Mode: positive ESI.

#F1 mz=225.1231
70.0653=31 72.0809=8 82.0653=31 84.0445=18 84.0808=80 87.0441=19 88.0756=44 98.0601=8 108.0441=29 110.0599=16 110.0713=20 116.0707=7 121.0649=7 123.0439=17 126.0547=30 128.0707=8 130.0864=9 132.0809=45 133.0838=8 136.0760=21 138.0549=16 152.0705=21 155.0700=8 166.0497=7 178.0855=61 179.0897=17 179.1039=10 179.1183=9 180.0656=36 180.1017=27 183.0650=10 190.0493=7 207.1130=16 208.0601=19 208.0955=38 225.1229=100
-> Ion formula C11H17N2O3+; adduct and structure open. RT 0.5 min.
Annotated peaks: 225.1229 C11H17N2O3+ (precursor); 207.1130 C11H15N2O2+; 180.1017 C10H14NO2+; 180.0656 C9H10NO3+; 179.1183 C10H15N2O+; 178.0855 C10H12NO2+; 166.0497 C8H8NO3+; 155.0700 C8H11O3+; 152.0705 C8H10NO2+; 138.0549 C7H8NO2+; 136.0760 C8H10NO+; 132.0809 C9H10N+; 130.0864 C6H12NO2+; 128.0707 C6H10NO2+; 126.0547 C6H8NO2+; 123.0439 C7H7O2+; 121.0649 C8H9O+; 116.0707 C5H10NO2+; 110.0599 C6H8NO+; 108.0441 C6H6NO+; 98.0601 C5H8NO+; 88.0756 C4H10NO+; 87.0441 C4H7O2+; 84.0808 C5H10N+; 84.0445 C4H6NO+; 82.0653 C5H8N+; 72.0809 C4H10N+; 70.0653 C4H8N+

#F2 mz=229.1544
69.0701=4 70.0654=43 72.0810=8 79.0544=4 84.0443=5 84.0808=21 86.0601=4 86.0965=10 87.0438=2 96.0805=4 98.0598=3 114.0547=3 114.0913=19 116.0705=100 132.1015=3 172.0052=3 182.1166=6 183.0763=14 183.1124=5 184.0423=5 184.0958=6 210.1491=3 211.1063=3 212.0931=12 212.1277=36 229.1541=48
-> C11H21N2O3+; most likely C11H20N2O3 as [M+H]+. No structure assigned. Class: Carboxylic acids and derivatives. RT 0.5 min.
Annotated peaks: 229.1541 C11H21N2O3+ (precursor); 212.1277 C11H18NO3+; 184.0958 C9H14NO3+; 183.1124 C9H15N2O2+; 182.1166 C10H16NO2+; 116.0705 C5H10NO2+; 114.0913 C6H12NO+; 96.0805 C6H10N+; 86.0965 C5H12N+; 84.0808 C5H10N+; 84.0443 C4H6NO+; 72.0810 C4H10N+; 70.0654 C4H8N+; 69.0701 C5H9+
Chance of each structure for C11H20N2O3 [M+H]+: 1-(6-aminohexanoyl)pyrrolidine-2-carboxylic acid, NCCCCCC(=O)N1CCCC1C(=O)O (in silico) (19%); something else (81%)

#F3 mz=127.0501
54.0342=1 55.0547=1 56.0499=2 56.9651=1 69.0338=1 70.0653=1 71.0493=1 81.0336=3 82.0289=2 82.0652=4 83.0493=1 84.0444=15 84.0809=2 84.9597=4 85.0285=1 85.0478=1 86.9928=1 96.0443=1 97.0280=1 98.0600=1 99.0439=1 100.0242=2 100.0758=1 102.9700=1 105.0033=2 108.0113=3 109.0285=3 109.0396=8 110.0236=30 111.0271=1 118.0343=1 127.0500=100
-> Tentative: Thymine (C5H6N2O2, [M+H]+), Cc1cnc(O)nc1O, or a close isomer. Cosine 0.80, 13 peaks. RT 0.4 min.
Annotated peaks: 127.0500 C5H7N2O2+ (precursor); 110.0236 C5H4NO2+; 109.0396 C5H5N2O+; 84.0444 C4H6NO+; 82.0289 C4H4NO+; 56.0499 C3H6N+; 54.0342 C3H4N+

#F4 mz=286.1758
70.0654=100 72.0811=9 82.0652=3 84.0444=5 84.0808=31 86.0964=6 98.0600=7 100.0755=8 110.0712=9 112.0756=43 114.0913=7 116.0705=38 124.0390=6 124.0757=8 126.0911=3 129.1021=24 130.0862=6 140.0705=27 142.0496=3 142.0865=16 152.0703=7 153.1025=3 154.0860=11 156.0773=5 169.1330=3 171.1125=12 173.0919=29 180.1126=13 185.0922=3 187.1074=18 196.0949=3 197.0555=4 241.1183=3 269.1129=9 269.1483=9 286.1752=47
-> C13H24N3O4+; most likely C13H23N3O4 as [M+H]+. No structure assigned. RT 0.4 min.
Annotated peaks: 286.1752 C13H24N3O4+ (precursor); 269.1483 C13H21N2O4+; 187.1074 C8H15N2O3+; 180.1126 C9H14N3O+; 173.0919 C7H13N2O3+; 171.1125 C8H15N2O2+; 156.0773 C6H10N3O2+; 154.0860 C8H12NO2+; 152.0703 C8H10NO2+; 142.0865 C7H12NO2+; 140.0705 C7H10NO2+; 130.0862 C6H12NO2+; 129.1021 C6H13N2O+; 124.0757 C7H10NO+; 124.0390 C6H6NO2+; 116.0705 C5H10NO2+; 114.0913 C6H12NO+; 112.0756 C6H10NO+; 110.0712 C5H8N3+; 100.0755 C5H10NO+; 98.0600 C5H8NO+; 86.0964 C5H12N+; 84.0808 C5H10N+; 84.0444 C4H6NO+; 72.0811 C4H10N+; 70.0654 C4H8N+
Chance of each structure for C13H23N3O4 [M+H]+: NCCCCCC(=O)NCC(=O)N1CCCC1C(=O)O (17%); CC(=O)NC(CCCCN)C(=O)N1CCCC1C(=O)O (in silico) (7%); something else (76%)

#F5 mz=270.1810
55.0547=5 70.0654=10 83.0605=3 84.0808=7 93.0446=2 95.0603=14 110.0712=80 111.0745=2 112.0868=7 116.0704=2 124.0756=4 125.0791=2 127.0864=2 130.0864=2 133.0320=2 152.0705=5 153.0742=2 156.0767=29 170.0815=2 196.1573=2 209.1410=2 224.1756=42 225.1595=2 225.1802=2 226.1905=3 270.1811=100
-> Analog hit: a known compound | CCCCCCCCC(=O)NC(Cc1c[nH]cn1)C(=O)O | [M+H]+ | delta -26.0157 | -C2H2. Likely C13H23N3O3, observed as [M+H]+. Likely change: C2H2 fewer. The formula is firmer than the structure. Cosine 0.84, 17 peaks. RT 0.5 min.
Annotated peaks: 270.1811 C13H24N3O3+ (precursor); 226.1905 C12H24N3O+; 225.1595 C12H21N2O2+; 224.1756 C12H22N3O+; 156.0767 C6H10N3O2+; 116.0704 C5H10NO2+; 112.0868 C5H10N3+; 110.0712 C5H8N3+; 95.0603 C5H7N2+; 93.0446 C5H5N2+; 84.0808 C5H10N+; 83.0605 C4H7N2+; 70.0654 C4H8N+; 55.0547 C4H7+

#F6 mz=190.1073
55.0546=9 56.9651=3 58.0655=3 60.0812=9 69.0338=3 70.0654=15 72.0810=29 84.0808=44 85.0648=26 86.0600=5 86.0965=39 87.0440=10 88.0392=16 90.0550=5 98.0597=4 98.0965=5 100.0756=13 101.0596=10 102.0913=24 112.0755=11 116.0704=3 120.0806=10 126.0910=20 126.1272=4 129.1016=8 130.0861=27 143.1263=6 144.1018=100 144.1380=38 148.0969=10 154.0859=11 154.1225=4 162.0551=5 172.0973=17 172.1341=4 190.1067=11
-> Ion formula C8H16NO4+; adduct and structure open. Class: Carboxylic acids and derivatives. RT 0.4 min.
Annotated peaks: 190.1067 C8H16NO4+ (precursor); 172.0973 C8H14NO3+; 154.0859 C8H12NO2+; 148.0969 C6H14NO3+; 144.1018 C7H14NO2+; 130.0861 C6H12NO2+; 126.0910 C7H12NO+; 112.0755 C6H10NO+; 102.0913 C5H12NO+; 101.0596 C5H9O2+; 100.0756 C5H10NO+; 98.0965 C6H12N+; 90.0550 C3H8NO2+; 88.0392 C3H6NO2+; 87.0440 C4H7O2+; 86.0965 C5H12N+; 86.0600 C4H8NO+; 85.0648 C5H9O+; 84.0808 C5H10N+; 72.0810 C4H10N+; 70.0654 C4H8N+; 60.0812 C3H10N+; 55.0546 C4H7+

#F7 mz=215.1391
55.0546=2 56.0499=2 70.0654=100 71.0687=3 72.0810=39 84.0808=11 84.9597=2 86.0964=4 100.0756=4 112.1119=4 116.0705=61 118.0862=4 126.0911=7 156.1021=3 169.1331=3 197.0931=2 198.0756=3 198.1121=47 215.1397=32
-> C10H19N2O3+; most likely C10H18N2O3 as [M+H]+. No structure assigned. RT 0.4 min.
Annotated peaks: 215.1397 C10H19N2O3+ (precursor); 198.1121 C10H16NO3+; 126.0911 C7H12NO+; 118.0862 C5H12NO2+; 116.0705 C5H10NO2+; 100.0756 C5H10NO+; 86.0964 C5H12N+; 84.0808 C5H10N+; 72.0810 C4H10N+; 70.0654 C4H8N+
Chance of each structure for C10H18N2O3 [M+H]+: 1-(5-aminopentanoyl)pyrrolidine-2-carboxylic acid, NCCCCC(=O)N1CCCC1C(=O)O (in silico) (19%); something else (81%)

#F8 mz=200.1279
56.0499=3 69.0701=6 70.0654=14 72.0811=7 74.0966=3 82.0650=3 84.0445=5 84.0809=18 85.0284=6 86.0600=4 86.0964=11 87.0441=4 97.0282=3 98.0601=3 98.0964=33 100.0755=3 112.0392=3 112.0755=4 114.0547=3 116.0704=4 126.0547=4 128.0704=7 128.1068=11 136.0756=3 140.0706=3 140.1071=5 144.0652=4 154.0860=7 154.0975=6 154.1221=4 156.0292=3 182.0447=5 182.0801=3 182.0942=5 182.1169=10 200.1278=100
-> Ion formula C10H18NO3+; adduct and structure open. RT 0.4 min.
Annotated peaks: 200.1278 C10H18NO3+ (precursor); 182.1169 C10H16NO2+; 182.0942 C10H14O3+•; 154.1221 C9H16NO+; 154.0860 C8H12NO2+; 144.0652 C6H10NO3+; 140.1071 C8H14NO+; 140.0706 C7H10NO2+; 136.0756 C8H10NO+; 128.1068 C7H14NO+; 128.0704 C6H10NO2+; 126.0547 C6H8NO2+; 116.0704 C5H10NO2+; 114.0547 C5H8NO2+; 112.0755 C6H10NO+; 112.0392 C5H6NO2+; 100.0755 C5H10NO+; 98.0964 C6H12N+; 98.0601 C5H8NO+; 97.0282 C5H5O2+; 87.0441 C4H7O2+; 86.0964 C5H12N+; 86.0600 C4H8NO+; 85.0284 C4H5O2+; 84.0809 C5H10N+; 84.0445 C4H6NO+; 82.0650 C5H8N+; 74.0966 C4H12N+; 72.0811 C4H10N+; 70.0654 C4H8N+; 69.0701 C5H9+; 56.0499 C3H6N+

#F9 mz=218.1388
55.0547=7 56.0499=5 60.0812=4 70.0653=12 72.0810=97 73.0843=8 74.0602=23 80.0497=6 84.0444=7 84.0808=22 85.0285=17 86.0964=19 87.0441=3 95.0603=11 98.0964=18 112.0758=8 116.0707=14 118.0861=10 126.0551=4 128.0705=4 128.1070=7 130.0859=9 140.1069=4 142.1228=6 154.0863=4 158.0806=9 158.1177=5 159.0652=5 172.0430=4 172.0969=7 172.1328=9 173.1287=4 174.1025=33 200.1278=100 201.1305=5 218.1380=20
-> Ion formula C10H20NO4+; adduct and structure open. RT 0.4 min.
Annotated peaks: 218.1380 C10H20NO4+ (precursor); 200.1278 C10H18NO3+; 172.1328 C9H18NO2+; 172.0969 C8H14NO3+; 159.0652 C7H11O4+; 158.1177 C8H16NO2+; 158.0806 C7H12NO3+; 142.1228 C8H16NO+; 130.0859 C6H12NO2+; 128.1070 C7H14NO+; 118.0861 C5H12NO2+; 116.0707 C5H10NO2+; 112.0758 C6H10NO+; 98.0964 C6H12N+; 86.0964 C5H12N+; 85.0285 C4H5O2+; 84.0808 C5H10N+; 84.0444 C4H6NO+; 80.0497 C5H6N+; 74.0602 C3H8NO+; 72.0810 C4H10N+; 70.0653 C4H8N+; 56.0499 C3H6N+; 55.0547 C4H7+

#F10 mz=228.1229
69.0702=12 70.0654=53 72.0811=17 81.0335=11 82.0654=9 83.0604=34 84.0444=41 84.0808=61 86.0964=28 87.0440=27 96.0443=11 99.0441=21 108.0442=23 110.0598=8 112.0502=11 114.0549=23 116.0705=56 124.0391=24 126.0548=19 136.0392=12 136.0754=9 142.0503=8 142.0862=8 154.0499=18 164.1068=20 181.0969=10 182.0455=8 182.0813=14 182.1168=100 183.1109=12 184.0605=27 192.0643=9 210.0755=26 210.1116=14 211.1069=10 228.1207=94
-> No annotation. RT 0.4 min.

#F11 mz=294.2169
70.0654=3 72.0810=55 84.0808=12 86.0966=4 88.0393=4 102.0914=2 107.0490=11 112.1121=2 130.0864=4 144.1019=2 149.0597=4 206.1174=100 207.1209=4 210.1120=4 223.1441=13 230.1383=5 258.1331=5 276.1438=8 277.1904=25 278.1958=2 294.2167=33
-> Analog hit: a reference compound | NCCCCNCCCNC(=O)C=Cc1ccccc1 | [M+H]+ | delta +18.0106 | +H2O. That gives C16H28N3O2+. Treat the relationship as a lead only. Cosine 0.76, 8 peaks. RT 0.4 min.
Annotated peaks: 294.2167 C16H28N3O2+ (precursor); 277.1904 C16H25N2O2+; 223.1441 C12H19N2O2+; 206.1174 C12H16NO2+; 149.0597 C9H9O2+; 112.1121 C7H14N+; 72.0810 C4H10N+

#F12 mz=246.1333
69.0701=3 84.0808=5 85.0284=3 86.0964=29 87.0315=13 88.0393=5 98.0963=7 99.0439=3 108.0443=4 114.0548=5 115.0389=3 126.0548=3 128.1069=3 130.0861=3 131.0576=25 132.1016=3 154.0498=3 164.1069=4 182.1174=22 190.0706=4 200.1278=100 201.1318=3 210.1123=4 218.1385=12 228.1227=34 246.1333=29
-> Ion formula C11H20NO5+; adduct and structure open. RT 0.4 min.
Annotated peaks: 246.1333 C11H20NO5+ (precursor); 228.1227 C11H18NO4+; 218.1385 C10H20NO4+; 200.1278 C10H18NO3+; 182.1174 C10H16NO2+; 114.0548 C5H8NO2+; 98.0963 C6H12N+; 88.0393 C3H6NO2+; 86.0964 C5H12N+; 84.0808 C5H10N+

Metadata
Organism: Mus musculus
Instrument: Q Exactive
Preparation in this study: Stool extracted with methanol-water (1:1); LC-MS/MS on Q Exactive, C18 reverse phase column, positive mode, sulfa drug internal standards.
Material: stool
Latitude and longitude as deposited: 42.06 N, 87.67 W
Method: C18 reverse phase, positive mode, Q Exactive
Treatment: BBS (control)
Extract: methanol-water (1:1)
Sleep: ad libitum
Time: necropsy
Strain: C57BL/6N
Dataset: ONR Primary - Stool
